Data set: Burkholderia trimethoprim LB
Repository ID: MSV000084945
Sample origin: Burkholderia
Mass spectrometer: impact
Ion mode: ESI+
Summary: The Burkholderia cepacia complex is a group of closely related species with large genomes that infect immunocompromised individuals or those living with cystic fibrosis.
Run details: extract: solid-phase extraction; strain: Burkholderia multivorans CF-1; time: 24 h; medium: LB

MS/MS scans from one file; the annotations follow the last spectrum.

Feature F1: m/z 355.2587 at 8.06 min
68.9972	2
83.0855	4	C6H11+
84.0809	93	C5H10N+
85.0841	6
97.1012	5	C7H13+
107.0854	2	C8H11+
111.0444	4
125.0594	8
129.1027	4	C6H13N2O+
130.0863	48	C6H12NO2+
131.0893	3
137.0961	4	C9H13O+
139.0757	3
147.1127	57	C6H15N2O2+
148.1159	4
153.0911	3
167.1432	7
191.1433	2	C13H19O+
209.1537	11
292.2275	17	C18H30NO2+ (loss of CH5NO2)
293.2296	3
355.2592	100	C19H35N2O4+ precursor
Feature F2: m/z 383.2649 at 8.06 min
70.0651	17	C4H8N+
72.0809	2
83.0855	2
84.0815	2
95.0608	2
97.1014	2
112.0874	7	C5H10N3+
114.1025	2
115.0868	3
116.0706	25	C5H10NO2+
117.0733	2
125.0591	1
130.0975	11	C5H12N3O+
138.0655	1
157.1072	2
158.0924	14	C6H12N3O2+
167.1427	8	C11H19O+
175.1190	78	C6H15N4O2+
176.1220	5
201.0984	6	C7H13N4O3+
209.1541	2
383.2650	100	C19H35N4O4+ precursor
Feature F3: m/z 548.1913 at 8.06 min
70.0653	8	C4H8N+
79.0544	9	C6H7+
99.0267	15	C5H7S+
104.0527	13	C4H10NS+
107.0488	46	C7H7O+
140.1071	24	C8H14NO+
158.1180	28	C8H16NO2+
176.1283	29	C8H18NO3+
186.1124	9	C9H16NO3+
196.0788	9	C10H14NOS+
212.1281	11	C11H18NO3+
214.0358	18	C9H12NOS2+
227.1384	20	C11H19N2O3+
238.0922	12	C9H20NO2S2+
259.1122	9	C19H15O+
272.0802	12
277.1214	26
345.0771	12	C14H21N2O2S3+
373.0709	19	C15H21N2O3S3+
530.1809	56	C23H36N3O5S3+ (loss of H2O)
531.1840	18
548.1916	100	C23H38N3O6S3+ precursor
Feature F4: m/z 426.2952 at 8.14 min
70.0653	6	C4H8N+
84.0808	29	C5H10N+
93.0696	5	C7H9+
97.0645	11	C6H9O+
99.0439	5	C5H7O2+
107.0488	8	C7H7O+
113.0602	17	C6H9O2+
116.0698	5	C5H10NO2+
121.1013	6	C9H13+
125.0601	98	C7H9O2+
126.0641	6
129.1025	13	C6H13N2O+
130.0865	12	C6H12NO2+
145.1001	8	C11H13+
147.1128	9	C6H15N2O2+
163.1116	17	C11H15O+
201.1252	4
223.1698	9	C14H23O2+
234.1847	14	C15H24NO+
246.1482	8
408.2829	17
426.2959	100	C22H40N3O5+ precursor
Feature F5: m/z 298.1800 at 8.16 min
173.0840	12	C11H11NO+•
183.0684	7	C12H9NO+•
184.0759	15	C12H10NO+
186.0911	6	C12H12NO+
197.0829	6	C13H11NO+•
198.0917	17	C13H12NO+
202.0854	9	C12H12NO2+ (loss of C7H12)
210.0912	30	C14H12NO+ (loss of C5H12O)
211.0948	8
212.1060	11	C14H14NO+ (loss of C5H10O)
224.1064	12	C15H14NO+ (loss of C4H10O)
238.1214	4
278.2112	6
296.2214	7
298.1798	100	C19H24NO2+ precursor
Feature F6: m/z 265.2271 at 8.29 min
83.0497	4
84.0448	40	C4H6NO+
84.0811	4	C5H10N+
95.0853	4
120.0816	4
122.0598	5	C7H8NO+
136.0769	5
149.0836	41	C9H11NO+•
150.0914	47	C9H12NO+
151.0937	4
182.1899	7	C12H24N+ (loss of C4H5NO)
220.1704	9	C14H22NO+ (loss of C2H7N)
248.2006	100	C16H26NO+ (loss of NH3)
249.2035	15
265.2280	54	C16H29N2O+ precursor
Feature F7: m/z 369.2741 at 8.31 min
79.0543	3
81.0699	3
84.0808	6	C5H10N+
93.0697	3
95.0855	2
97.0647	17	C6H9O+
99.0440	4
107.0857	4
113.0596	16	C6H9O2+
125.0595	100	C7H9O2+
126.0631	8
129.1021	2
130.0859	2
135.0801	2
147.1128	3
163.1482	3
223.1689	27	C14H23O2+
224.1724	4
333.2535	2
351.2638	10	C20H35N2O3+ (loss of H2O)
352.2668	2
369.2745	89	C20H37N2O4+ precursor
Feature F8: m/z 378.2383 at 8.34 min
79.0546	2
93.0710	2
95.0599	4
95.0855	3
97.0644	18	C6H9O+
99.0436	3
107.0862	3
110.0710	27	C5H8N3+
111.0757	3
113.0599	14	C6H9O2+
125.0594	100	C7H9O2+
126.0629	7
156.0764	41	C6H10N3O2+
157.0788	2
163.1475	3
223.1687	22	C14H23O2+
224.1715	4
316.2382	18	C19H30N3O+ (loss of CH2O3)
317.2394	3
360.2279	27	C20H30N3O3+ (loss of H2O)
361.2300	6
378.2384	52	C20H32N3O4+ precursor
Feature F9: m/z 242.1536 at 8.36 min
130.0651	3	C9H8N+
144.0813	2
158.0604	4	C10H8NO+ (loss of C6H12)
159.0680	61	C10H9NO+•
160.0728	8
168.0816	1
172.0757	12	C11H10NO+ (loss of C5H10)
173.0834	13	C11H11NO+•
174.0878	2
184.0759	13	C12H10NO+ (loss of C4H10)
185.0823	4
186.0914	5	C12H12NO+ (loss of C4H8)
187.0971	1
198.0919	9	C13H12NO+ (loss of C3H8)
199.0971	4
200.1066	2
212.1073	1
242.1540	100	C16H20NO+ precursor
Feature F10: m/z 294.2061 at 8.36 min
110.0605	5	C6H8NO+
122.0595	3	C7H8NO+
124.0754	3	C7H10NO+
138.0543	5	C7H8NO2+
150.0547	15	C8H8NO2+
151.0608	3
152.0704	5	C8H10NO2+
164.0708	42	C9H10NO2+
165.0771	9
166.0843	4
178.0860	7	C10H12NO2+
182.0819	8	C9H12NO3+
183.0880	6	C9H13NO3+•
194.0808	4	C10H12NO3+
204.1752	3	C14H22N+ (loss of C3H6O3)
222.1845	8	C14H24NO+ (loss of C3H4O2)
276.1961	9	C17H26NO2+ (loss of H2O)
278.2116	13
294.2061	100	C17H28NO3+ precursor
Feature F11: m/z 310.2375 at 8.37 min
82.0653	21	C5H8N+
99.0436	6	C5H7O2+
128.0704	100	C6H10NO2+
129.0551	10	C6H9O3+
129.0733	5
277.0849	4
278.2110	11	C17H28NO2+ (loss of CH4O)
310.2386	33	C18H32NO3+ precursor
Feature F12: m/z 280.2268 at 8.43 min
120.0446	1
122.0593	1
123.0658	1
135.0669	1
136.0752	1
137.0836	1
148.0754	15	C9H10NO+
149.0831	29	C9H11NO+•
150.0893	5
151.0980	1
162.0917	1
166.0858	3	C9H12NO2+
167.0939	5	C9H13NO2+•
168.0979	1
262.2164	51	C17H28NO+ (loss of H2O)
263.2195	9
264.2242	1
278.2159	1
280.2271	100	C17H30NO2+ precursor
Feature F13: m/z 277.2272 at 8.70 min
121.0758	5	C7H9N2+
133.0756	10	C8H9N2+
134.0830	4	C8H10N2+•
135.0910	3	C8H11N2+
147.0914	25	C9H11N2+
148.0982	9
149.1054	2
151.0863	4	C8H11N2O+
152.0941	4	C8H12N2O+•
159.0919	2
161.1071	7	C10H13N2+
162.1144	7	C10H14N2+•
165.1018	14	C9H13N2O+
166.1091	11	C9H14N2O+•
173.1072	5
174.1138	3
175.1225	6	C11H15N2+
179.1174	2	C10H15N2O+ (loss of C7H14)
191.1175	6	C11H15N2O+ (loss of C6H14)
192.1245	4
259.2166	7	C17H27N2+ (loss of H2O)
277.2268	100	C17H29N2O+ precursor
Feature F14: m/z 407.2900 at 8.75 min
82.0651	18	C5H8N+
84.0808	56	C5H10N+
85.0839	3
110.0601	4	C6H8NO+
124.0760	2
130.0863	10	C6H12NO2+
134.0962	4	C9H12N+
144.0797	3
161.1074	15	C10H13N2+
162.0905	3	C10H12NO+
164.1074	2
167.1430	3	C11H19O+
179.1175	7	C10H15N2O+
225.1235	2
262.2160	2
278.2110	6	C17H28NO2+
292.2279	2
343.2749	3	C22H35N2O+ (loss of CH2O2 + H2O)
344.2584	9	C22H34NO2+ (loss of CH5NO2)
361.2829	6
389.2803	4	C23H37N2O3+ (loss of H2O)
407.2901	100	C23H39N2O4+ precursor
Feature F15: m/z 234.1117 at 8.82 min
92.0494	11	C6H6N+
97.0648	34	C6H9O+
120.0446	100	C7H6NO+
121.0482	8
Feature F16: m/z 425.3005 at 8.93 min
83.0492	7	C5H7O+
84.0809	13	C5H10N+
93.0697	3	C7H9+
107.0855	4	C8H11+
111.0439	63	C6H7O2+
112.0475	4
129.1024	3	C6H13N2O+
130.0865	4	C6H12NO2+
135.0799	3	C9H11O+
147.1129	2
153.0909	10	C9H13O2+
163.1480	4	C12H19+
169.0866	2
181.0861	3	C10H13O3+
215.1796	2
219.1744	2
233.1898	4	C16H25O+
251.2006	25	C16H27O2+
252.2033	4
279.1957	9	C17H27O3+
407.2892	8	C23H39N2O4+ (loss of H2O)
425.3008	100	C23H41N2O5+ precursor
Feature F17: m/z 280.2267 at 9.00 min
71.0492	5	C4H7O+
81.0699	1
83.0492	4	C5H7O+
84.0808	3	C5H10N+
95.0855	3	C7H11+
99.0442	43	C5H7O2+
100.0478	2
108.0817	1
109.1012	2
116.0705	2	C5H10NO2+
120.0812	1
136.0753	1
149.0835	1
150.0916	2	C9H12NO+
164.1073	1
166.0866	1
166.1590	2	C11H20N+
182.1900	11	C12H24N+ (loss of C5H6O2)
183.1933	1
248.2005	3	C16H26NO+ (loss of CH4O)
262.2169	1
280.2271	100	C17H30NO2+ precursor
Feature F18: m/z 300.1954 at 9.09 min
144.0803	5	C10H10N+
145.0869	2
159.0671	1
160.0371	1
172.0754	3	C11H10NO+
173.0836	37	C11H11NO+•
174.0561	1
174.0877	5
186.0914	20	C12H12NO+
187.0983	10	C12H13NO+•
188.1035	2
197.0837	7
198.0910	4
210.0912	2
211.0987	2
212.1060	1
215.0936	2
216.1008	1	C13H14NO2+ (loss of C6H12)
224.1081	2
230.1180	2
282.1856	3
300.1957	100	C19H26NO2+ precursor
Feature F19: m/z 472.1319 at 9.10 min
70.0659	3	C4H8N+
95.0861	3	C7H11+
107.0494	6
229.1220	3
246.1476	6
362.0633	12	C19H7F3N5+
364.1082	11
406.1164	3
410.0945	9	C19H12F2N6O3+•
411.1012	20	C19H13F2N6O3+ (loss of C2H4FN)
412.1099	8	C19H14F2N6O3+•
422.0966	9	C20H11F3N7O+ (loss of CH6O2)
438.0908	16	C20H11F3N7O2+ (loss of CH6O)
439.0986	24	C20H12F3N7O2+•
440.1068	6	C20H13F3N7O2+ (loss of CH4O)
454.1218	19	C21H15F3N7O2+ (loss of H2O)
455.1271	5
472.1317	100	C21H17F3N7O3+ precursor
Feature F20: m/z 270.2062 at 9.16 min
83.0850	9	C6H11+
85.0651	4	C5H9O+
88.0395	5	C3H6NO2+
97.1005	8	C7H13+
103.0541	14	C8H7+
131.0488	23	C9H7O+
132.0519	9
167.1429	35	C11H19O+
251.2029	4
252.1956	100	C15H26NO2+ (loss of H2O)
253.1992	15
268.2251	5
270.2056	45	C15H28NO3+ precursor

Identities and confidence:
F1 (355.2587): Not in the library, but it fragments like FA 11:1 amide of lysine offset by +42.0106 = +C2H2O. So [M+H]+ of C19H34N2O4. The formula is firmer than the structure.
F2 (383.2649): Ion C19H35N4O4+, likely [M+H]+ of C19H34N4O4; structure open. Class: Carboxylic acids and derivatives.
F3 (548.1913): Ion C23H38N3O6S3+, likely [M+H]+ of C23H37N3O6S3; structure open. Class: Peptidomimetics.
F4 (426.2952): Best ion formula, uncertain: C22H40N3O5+.
F5 (298.1800): The ion is best explained as C19H24NO2+.
F6 (265.2271): Level 4: C16H28N2O | [M+H]+.
F7 (369.2741): Ion C20H37N2O4+, likely [M+H]+ of C20H36N2O4; structure open.
F8 (378.2383): Ion C20H32N3O4+, likely [M+H]+ of C20H31N3O4; structure open. Class: Carboxylic acids and derivatives.
F9 (242.1536): Ion formula C16H20NO+; adduct and structure open. Class: Quinolines and derivatives.
F10 (294.2061): Ion C17H28NO3+, likely [M+H]+ of C17H27NO3; structure open.
F11 (310.2375): Best ion formula, uncertain: C18H32NO3+.
F12 (280.2268): Ion C17H30NO2+, likely [M+H]+ of C17H29NO2; structure open.
F13 (277.2272): Ion formula C17H29N2O+; adduct and structure open.
F14 (407.2900): Ion C23H39N2O4+, likely [M+H]+ of C23H38N2O4; structure open.
F15 (234.1117): Ion C13H16NO3+, likely [M+H]+ of C13H15NO3; structure open. Class: Benzene and substituted derivatives.
Chance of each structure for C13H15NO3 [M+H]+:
  2-(hex-2-enoylamino)benzoic acid, CCCC=CC(=O)Nc1ccccc1C(=O)O: 23%
  not listed: 77%
F16 (425.3005): Best ion formula, uncertain: C23H41N2O5+.
F17 (280.2267): Ion formula C17H30NO2+; adduct and structure open.
F18 (300.1954): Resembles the [M+H]+ spectrum of HMHQ (CCCCCCCc1nc2ccccc2c(O)c1C, m/z 258.1852); the precursor differs by +C2H2O. Ion C19H26NO2+, neutral C19H25NO2. Treat the relationship as a lead only.
F19 (472.1319): Formula only (level 4): ion C21H17F3N7O3+; adduct uncertain.
F20 (270.2062): Ion C15H28NO3+, likely [M+H]+ of C15H27NO3; structure open.
